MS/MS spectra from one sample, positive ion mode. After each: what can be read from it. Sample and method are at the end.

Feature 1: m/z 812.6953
over 20%: m/z 264.2685 [C18H34N+]
5 to 20%: m/z 81.0705 [C6H9+],82.0658 [C5H8N+],252.2687 [C17H34N+],265.2718,282.2793 [C18H36NO+],293.2115 [C18H29O3+],367.3363 [C27H43+],399.3631 [C28H47O+],632.6332 [C42H82NO2+],794.6883 [C48H92NO7+ (H2O lost)],795.6939
up to 5%: m/z 95.0860 [C7H11+],307.2264 [C19H31O3+],403.3129,614.6232 [C42H80NO+]
Assignment: HexCer 18:1;O2/24:0, C48H93NO8, [M+H]+; hexosylceramide by its class-specific fragments. Double-bond positions are not determined. RT = 11.5 min

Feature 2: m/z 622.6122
over 20%: m/z 264.2685 [C18H34N+],604.6028 [C40H78NO2+ (H2O lost)]
5 to 20%: m/z 82.0658 [C5H8N+],236.2371 [C16H30N+],252.2686 [C17H34N+],265.2715,282.2790 [C18H36NO+],586.5925 [C40H76NO+ (2 H2O lost)],605.6065
Assignment: Fragments are those of a ceramide. Mass fits Cer 18:1;O2/22:0, C40H79NO3, as [M+H]+. RT = 11.5 min

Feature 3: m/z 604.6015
over 20%: m/z 264.2685 [C18H34N+],604.6035 [precursor]
5 to 20%: m/z 82.0658 [C5H8N+],236.2372 [C16H30N+],252.2684 [C17H34N+],265.2720,282.2793 [C18H36NO+],586.5928 [C40H76NO+ (H2O lost)]
up to 5%: m/z 250.2530 [C17H32N+]
Assignment: Ion formula C40H78NO2+; adduct and structure open. Class: Sphingolipids. (p = 1.00) Co-elutes with scan 2, which gives this ion as a fragment: possibly formed in the source. RT = 11.5 min

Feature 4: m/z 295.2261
over 20%: m/z 67.0550 [C5H7+],69.0706 [C5H9+],71.0863 [C5H11+],79.0549 [C6H7+],81.0341 [C5H5O+],81.0705 [C6H9+],93.0704 [C7H9+],107.0860 [C8H11+],151.1118 [C10H15O+],277.2161 [C18H29O2+ (H2O lost)]
5 to 20%: m/z 95.0496 [C6H7O+],95.0860 [C7H11+],99.0809 [C6H11O+],109.1015 [C8H13+],125.0963 [C8H13O+],135.1170 [C10H15+],161.1324 [C12H17+],179.1431 [C12H19O+]
Assignment: Ion formula C18H31O3+; adduct and structure open. Class: Fatty Acyls. (p = 1.00). RT = 11.5 min

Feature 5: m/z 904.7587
over 20%: m/z 67.0550 [C5H7+],69.0706 [C5H9+],71.0863 [C5H11+],79.0549 [C6H7+],81.0705 [C6H9+],83.0862 [C6H11+],85.1018 [C6H13+],88.1126,91.0548 [C7H7+],93.0704 [C7H9+],95.0861 [C7H11+],102.1282,107.0860 [C8H11+],109.1016 [C8H13+],121.1014 [C9H13+],277.2165 [C18H29O2+],293.2110 [C18H29O3+],575.5037 [C37H67O4+]
Assignment: Ion formula C55H102NO8+; adduct and structure open. (p = 0.96). RT = 11.6 min

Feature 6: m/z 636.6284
over 20%: m/z 264.2684 [C18H34N+],618.6183 [C41H80NO2+ (H2O lost)]
5 to 20%: m/z 82.0658 [C5H8N+],250.2528 [C17H32N+],252.2684 [C17H34N+],265.2719,282.2791 [C18H36NO+],619.6219
up to 5%: m/z 600.6082 [C41H78NO+ (2 H2O lost)]
Assignment: Fragments are those of a ceramide. Mass fits Cer 18:1;O2/23:0, C41H81NO3, as [M+H]+. Double-bond positions are not determined. RT = 11.6 min

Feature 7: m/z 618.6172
over 20%: m/z 264.2685 [C18H34N+],618.6185 [precursor]
5 to 20%: m/z 82.0658 [C5H8N+],250.2531 [C17H32N+],252.2688 [C17H34N+],265.2725,282.2794 [C18H36NO+]
up to 5%: m/z 600.6062 [C41H78NO+ (H2O lost)]
Assignment: Ion formula C41H80NO2+; adduct and structure open. (p = 1.00). RT = 11.6 min

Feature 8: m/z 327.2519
over 20%: m/z 55.0551 [C4H7+],67.0550 [C5H7+],69.0707 [C5H9+],71.0499,81.0706 [C6H9+],83.0862 [C6H11+],91.0547 [C7H7+],93.0704 [C7H9+],95.0860 [C7H11+],109.1015 [C8H13+],115.1121,119.0858 [C9H11+],125.0963 [C8H13O+],137.0961 [C9H13O+],155.1067 [C9H15O2+],173.1173,277.2163 [C18H29O2+ (CH6O2 lost)],309.2451
Assignment: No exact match. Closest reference: FA 18:1;O methyl ester ([M+H-H2O]+ 295.2632), shifted by +31.9898 (+O2). 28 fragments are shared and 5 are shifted. Ion formula C19H35O4+. Treat the relationship as a lead only. RT = 11.7 min

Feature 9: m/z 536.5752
over 20%: m/z 536.5762 [precursor]
5 to 20%: m/z 284.2946 [C18H38NO+]
up to 5%: m/z 57.0707 [C4H9+],69.0706 [C5H9+],71.0862 [C5H11+],74.0607 [C3H8NO+],83.0862 [C6H11+],85.1017 [C6H13+],88.0762 [C4H10NO+],88.1126 [C5H14N+],102.0918 [C5H12NO+],116.1073 [C6H14NO+],256.2628 [C16H34NO+],285.2975,340.3578 [C22H46NO+]
Assignment: Ion C36H74NO+, likely [M+H]+ of C36H73NO; structure open. Class: Fatty Acyls. (p = 0.96). RT = 11.7 min.
Possible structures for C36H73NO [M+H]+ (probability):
N-octadecyloctadecanamide, CCCCCCCCCCCCCCCCCCNC(=O)CCCCCCCCCCCCCCCCC (0.43)
CCCCCCCCCCCCCCCCCCNC(=O)CCCCCCCCCCCCCCC(C)C (in silico) (0.06)
something else (0.51)

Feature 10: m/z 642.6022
over 20%: m/z 57.0707 [C4H9+],71.0863 [C5H11+],85.1018 [C6H13+],95.0861 [C7H11+],341.3049 [C21H41O3+],607.5659 [C39H75O4+ (H2O + NH3 lost)],608.5693
5 to 20%: m/z 67.0550 [C5H7+],69.0706 [C5H9+],81.0705 [C6H9+],83.0862 [C6H11+],97.1017 [C7H13+],109.1016 [C8H13+],111.1173 [C8H15+],123.1171 [C9H15+],342.3082
Assignment: Head-group and chain ions give diacylglycerol: DG 18:0_18:0, C39H76O5, [M+NH4]+. RT = 11.7 min

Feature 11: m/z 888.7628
over 20%: m/z 67.0550 [C5H7+],69.0706 [C5H9+],71.0862 [C5H11+],79.0549 [C6H7+],81.0706 [C6H9+],83.0863 [C6H11+],88.1127,93.0705 [C7H9+],95.0861 [C7H11+],107.0860 [C8H11+],109.1016 [C8H13+],121.1015 [C9H13+],135.1169 [C10H15+],261.2212 [C18H29O+],575.5037 [C37H67O4+],597.4880,853.7271 [C55H97O6+ (H2O + NH3 lost)],854.7323
Assignment: Ion formula C55H102NO7+; adduct and structure open. (p = 0.97). RT = 11.7 min

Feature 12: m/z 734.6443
over 20%: m/z 147.1169 [C11H15+],369.3516 [C27H45+],370.3546
5 to 20%: m/z 59.0612,67.0549 [C5H7+],69.0707 [C5H9+],74.0971,81.0705 [C6H9+],83.0862 [C6H11+],93.0704 [C7H9+],95.0860 [C7H11+],107.0860 [C8H11+],109.1016 [C8H13+],121.1014 [C9H13+],123.1171 [C9H15+],135.1170 [C10H15+],149.1327 [C11H17+],161.1326 [C12H17+]
Assignment: Ion C49H84NO3+, likely [M+NH4]+ of C49H80O3; structure open. Class: Steroids and steroid derivatives. (p = 0.95). RT = 11.7 min.
Possible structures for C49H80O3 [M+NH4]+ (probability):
CCCCCc1oc(C=CCCCCCCCCC(=O)OC2CCC3(C)C(=CCC4C3CCC3(C)C(C(C)CCCC(C)C)CCC43)C2)c(C)c1C (0.22)
something else (0.78)

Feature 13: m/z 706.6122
over 20%: m/z 95.0860 [C7H11+],109.1015 [C8H13+],135.1168 [C10H15+],147.1167 [C11H15+],161.1324 [C12H17+],369.3513 [C27H45+]
5 to 20%: m/z 69.0706 [C5H9+],81.0705 [C6H9+],83.0861 [C6H11+],93.0703 [C7H9+],105.0702 [C8H9+],107.0859 [C8H11+],121.1013 [C9H13+],123.1170 [C9H15+],133.1013 [C10H13+],149.1324 [C11H17+],175.1480 [C13H19+],370.3546
Assignment: [M+NH4]+ of CE 20:4;O, C47H76O3. (p = 0.93). RT = 11.8 min

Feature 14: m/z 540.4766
over 20%: m/z 81.0706 [C6H9+],95.0861 [C7H11+],109.1016 [C8H13+],147.1169 [C11H15+],161.1325 [C12H17+],369.3516 [C27H45+],540.4762 [precursor]
5 to 20%: m/z 69.0707 [C5H9+],83.0861 [C6H11+],121.1016 [C9H13+],123.1170 [C9H15+],135.1169 [C10H15+],149.1325 [C11H17+],172.1333 [C9H18NO2+],175.1481 [C13H19+],256.2630,311.2944,370.3550
Assignment: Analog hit: a known compound | CC(C)CCCC(C)C1CCC2C3CC=C4CC(NC5(C(=O)O)CCCC5)CCC4(C)C3CCC12C | [M+H]+ | delta +42.0470 | +C3H6. 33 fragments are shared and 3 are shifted. Formula C36H61NO2, [M+H]+. The link is tentative. RT = 11.8 min

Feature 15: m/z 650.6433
over 20%: m/z 264.2684 [C18H34N+],632.6341 [C42H82NO2+ (H2O lost)]
5 to 20%: m/z 82.0658 [C5H8N+],252.2685 [C17H34N+],265.2722,282.2792 [C18H36NO+],633.6376
up to 5%: m/z 81.0706 [C6H9+],95.0860 [C7H11+],614.6231 [C42H80NO+ (2 H2O lost)]
Assignment: Level 3: Cer 18:1;O2/24:0 | C42H83NO3 | [M+H]+. RT = 11.8 min

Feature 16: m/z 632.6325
over 20%: m/z 264.2684 [C18H34N+]
5 to 20%: m/z 82.0658 [C5H8N+],252.2684 [C17H34N+],265.2719,282.2791 [C18H36NO+],632.6340 [precursor]
Assignment: Ion formula C42H82NO2+; adduct and structure open. Class: Sphingolipids. (p = 1.00) May be an in-source fragment of scan 15. RT = 11.8 min

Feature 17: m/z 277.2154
over 20%: m/z 79.0549 [C6H7+],81.0706 [C6H9+],93.0704 [C7H9+],107.0860 [C8H11+],121.1014 [C9H13+],135.1169 [C10H15+],277.2162 [precursor]
5 to 20%: m/z 67.0550 [C5H7+],69.0706 [C5H9+],91.0547 [C7H7+],95.0861 [C7H11+],105.0704 [C8H9+],119.0857 [C9H11+],133.1014 [C10H13+],147.1171 [C11H15+],149.1327 [C11H17+],161.1325 [C12H17+],163.1481 [C12H19+]
Assignment: Ion formula C18H29O2+; adduct and structure open. May be an in-source fragment. (p = 1.00). RT = 11.8 min

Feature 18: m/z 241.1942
over 20%: m/z 173.1325 [C13H17+ (C5H8 lost)],185.1326 [C14H17+ (C4H8 lost)],199.1482 [C15H19+ (C3H6 lost)],241.1948 [precursor]
5 to 20%: m/z 117.0702 [C9H9+],129.0700 [C10H9+],131.0858 [C10H11+],143.0856 [C11H11+ (C7H14 lost)],147.1173 [C11H15+ (C7H10 lost)],157.1013 [C12H13+ (C6H12 lost)],159.1169 [C12H15+ (C6H10 lost)],171.1168 [C13H15+ (C5H10 lost)]
up to 5%: m/z 81.0707 [C6H9+],105.0704 [C8H9+],106.0657,133.1013 [C10H13+],145.1009 [C11H13+ (C7H12 lost)],161.1325 [C12H17+ (C6H8 lost)]
Assignment: Ion formula C18H25+; adduct and structure open. (p = 0.99). RT = 11.8 min

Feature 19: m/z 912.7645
over 20%: m/z 67.0550 [C5H7+],69.0707 [C5H9+],79.0550 [C6H7+],81.0706 [C6H9+],83.0862 [C6H11+],93.0705 [C7H9+],95.0861 [C7H11+],107.0860 [C8H11+],109.1015 [C8H13+],121.1015 [C9H13+],151.1117 [C10H15O+],161.1324 [C12H17+],277.2163 [C18H29O2+],575.5026 [C37H67O4+],601.5182 [C39H69O4+],613.4822 [C39H65O5+],614.4868,615.4986 [C39H67O5+]
Assignment: Ion formula C57H102NO7+; adduct and structure open. Class: Glycerolipids. (p = 0.92). RT = 11.8 min

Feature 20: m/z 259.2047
over 20%: m/z 81.0705 [C6H9+],91.0547 [C7H7+],95.0861 [C7H11+],105.0704 [C8H9+],113.0601,117.0703 [C9H9+],131.0860 [C10H11+],133.1012 [C10H13+],143.0856 [C11H11+],147.1169 [C11H15+],161.1325 [C12H17+ (C6H10O lost)],173.1328 [C13H17+ (C5H10O lost)],185.1329 [C14H17+ (C4H10O lost)],189.1277 [C13H17O+ (C5H10 lost)],199.1486 [C15H19+ (C3H8O lost)],241.1950 [C18H25+ (H2O lost)],259.2061 [precursor]
5 to 20%: m/z 119.0860 [C9H11+]
Assignment: Ion formula C18H27O+; adduct and structure open. Class: Fatty Acyls. May be an in-source fragment. (p = 1.00). RT = 11.8 min

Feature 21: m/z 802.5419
over 20%: m/z 81.0705 [C6H9+],95.0861 [C7H11+],139.1230,184.0735,279.2320 [C18H31O2+],347.2351 [C18H36O4P+],367.3360 [C27H43+]
5 to 20%: m/z 67.0550 [C5H7+],69.0706 [C5H9+],74.0971 [C4H12N+],83.0862 [C6H11+],86.0970 [C5H12N+],97.1018 [C7H13+],109.1016 [C8H13+],123.1170 [C9H15+],140.0682,159.1170 [C12H15+],403.3112
Assignment: phosphatidylcholine; PC 38:8; C46H76NO8P; [M+H]+. RT = 11.9 min

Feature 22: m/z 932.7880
over 20%: m/z 67.0550 [C5H7+],69.0706 [C5H9+],79.0549 [C6H7+],81.0705 [C6H9+],83.0862 [C6H11+],91.0548 [C7H7+],93.0704 [C7H9+],95.0860 [C7H11+],105.0703 [C8H9+],107.0860 [C8H11+],109.1015 [C8H13+],121.1014 [C9H13+],135.1169 [C10H15+],277.2164 [C18H29O2+],603.5353 [C39H71O4+],615.4976 [C39H67O5+],851.7121 [C55H95O6+ (C2H11NO2 lost)],852.7183
Assignment: Ion formula probably C57H106NO8+. RT = 11.9 min

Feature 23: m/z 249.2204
over 20%: m/z 67.0550 [C5H7+],69.0706 [C5H9+],81.0342 [C5H5O+],81.0706 [C6H9+],95.0496 [C6H7O+],95.0861 [C7H11+],151.1119 [C10H15O+ (C7H14 lost)],249.2211 [precursor]
5 to 20%: m/z 55.0551 [C4H7+],79.0550 [C6H7+],83.0498 [C5H7O+],83.0864 [C6H11+],93.0703 [C7H9+],97.1016 [C7H13+],107.0859 [C8H11+],109.1017 [C8H13+],123.1169 [C9H15+],133.1014 [C10H13+]
Assignment: Ion formula C17H29O+; adduct and structure open. (p = 1.00). RT = 11.9 min

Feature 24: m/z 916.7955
over 20%: m/z 67.0550 [C5H7+],69.0707 [C5H9+],79.0549 [C6H7+],81.0706 [C6H9+],83.0862 [C6H11+],93.0704 [C7H9+],95.0861 [C7H11+],109.1016 [C8H13+],121.1015 [C9H13+],135.1170 [C10H15+],261.2210 [C18H29O+],277.2160 [C18H29O2+],577.5201 [C37H69O4+],599.5031 [C39H67O4+],603.5351 [C39H71O4+],615.4965 [C39H67O5+],616.5023,881.7599 [C57H101O6+ (H2O + NH3 lost)]
Assignment: Ion formula C57H106NO7+; adduct and structure open. Class: Glycerolipids. (p = 0.91). RT = 12.0 min

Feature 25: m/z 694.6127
over 20%: m/z 95.0860 [C7H11+],109.1015 [C8H13+],147.1168 [C11H15+],161.1324 [C12H17+],367.3357 [C27H43+],369.3515 [C27H45+]
5 to 20%: m/z 69.0706 [C5H9+],81.0705 [C6H9+],83.0861 [C6H11+],107.0859 [C8H11+],121.1014 [C9H13+],133.1013 [C10H13+],135.1169 [C10H15+],149.1325 [C11H17+],175.1481 [C13H19+],370.3547,385.3464 [C27H45O+],403.3124
Assignment: Ion C46H80NO3+, likely [M+NH4]+ of C46H76O3; structure open. Class: Steroids and steroid derivatives. (p = 0.99). RT = 12.3 min

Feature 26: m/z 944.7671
over 20%: m/z 67.0550 [C5H7+],79.0550 [C6H7+],81.0705 [C6H9+],88.1127,91.0548 [C7H7+],93.0704 [C7H9+],95.0861 [C7H11+],105.0703 [C8H9+],107.0860 [C8H11+],109.1016 [C8H13+],119.0860 [C9H11+],131.0857 [C10H11+],133.1013 [C10H13+],203.1795 [C15H23+],337.2739 [C21H37O3+],599.5034 [C39H67O4+],623.5045 [C41H67O4+],647.5034 [C43H67O4+]
Assignment: Ion formula C61H102NO6+; adduct and structure open. Class: Glycerolipids. (p = 1.00). RT = 12.4 min

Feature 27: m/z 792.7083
over 20%: m/z 57.0707 [C4H9+],67.0550 [C5H7+],69.0707 [C5H9+],71.0863 [C5H11+],81.0706 [C6H9+],83.0862 [C6H11+],88.1127,95.0861 [C7H11+],109.1016 [C8H13+],495.4411 [C31H59O4+],519.4410 [C33H59O4+],521.4567 [C33H61O4+],547.4717 [C35H63O4+],575.5037 [C37H67O4+]
5 to 20%: m/z 59.0612,85.1018 [C6H13+],89.1159,493.4260 [C31H57O4+]
Assignment: Ion formula C49H94NO6+; adduct and structure open. Class: Glycerolipids. (p = 0.99). RT = 12.5 min

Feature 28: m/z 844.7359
over 20%: m/z 59.0612,67.0550 [C5H7+],69.0706 [C5H9+],81.0705 [C6H9+],93.0704 [C7H9+],95.0860 [C7H11+],109.1015 [C8H13+],547.4723 [C35H63O4+],573.4873 [C37H65O4+],599.5037 [C39H67O4+]
5 to 20%: m/z 71.0862 [C5H11+],79.0549 [C6H7+],83.0861 [C6H11+],107.0859 [C8H11+],121.1013 [C9H13+],123.1171 [C9H15+],263.2371 [C18H31O+],548.4743
Assignment: triacylglycerol; TG 50:4; C53H94O6; [M+NH4]+. Only the total of carbons and double bonds is known. RT = 12.5 min

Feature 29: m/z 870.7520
over 20%: m/z 67.0550 [C5H7+],69.0706 [C5H9+],81.0705 [C6H9+],83.0862 [C6H11+],93.0704 [C7H9+],95.0860 [C7H11+],109.1015 [C8H13+],121.1014 [C9H13+],573.4879 [C37H65O4+],574.4907,599.5031 [C39H67O4+]
5 to 20%: m/z 79.0549 [C6H7+],97.1018 [C7H13+],107.0860 [C8H11+],123.1171 [C9H15+],135.1169 [C10H15+],137.1328 [C10H17+],600.5051
Assignment: triacylglycerol; TG 52:5; C55H96O6; [M+NH4]+. RT = 12.5 min

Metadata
Source: Homo sapiens
Preparation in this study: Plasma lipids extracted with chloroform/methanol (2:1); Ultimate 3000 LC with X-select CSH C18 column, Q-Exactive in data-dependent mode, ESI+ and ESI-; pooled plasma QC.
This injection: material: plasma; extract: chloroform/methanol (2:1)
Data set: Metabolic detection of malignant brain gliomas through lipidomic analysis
Tags: Malignant brain gliomas, Lipidomics
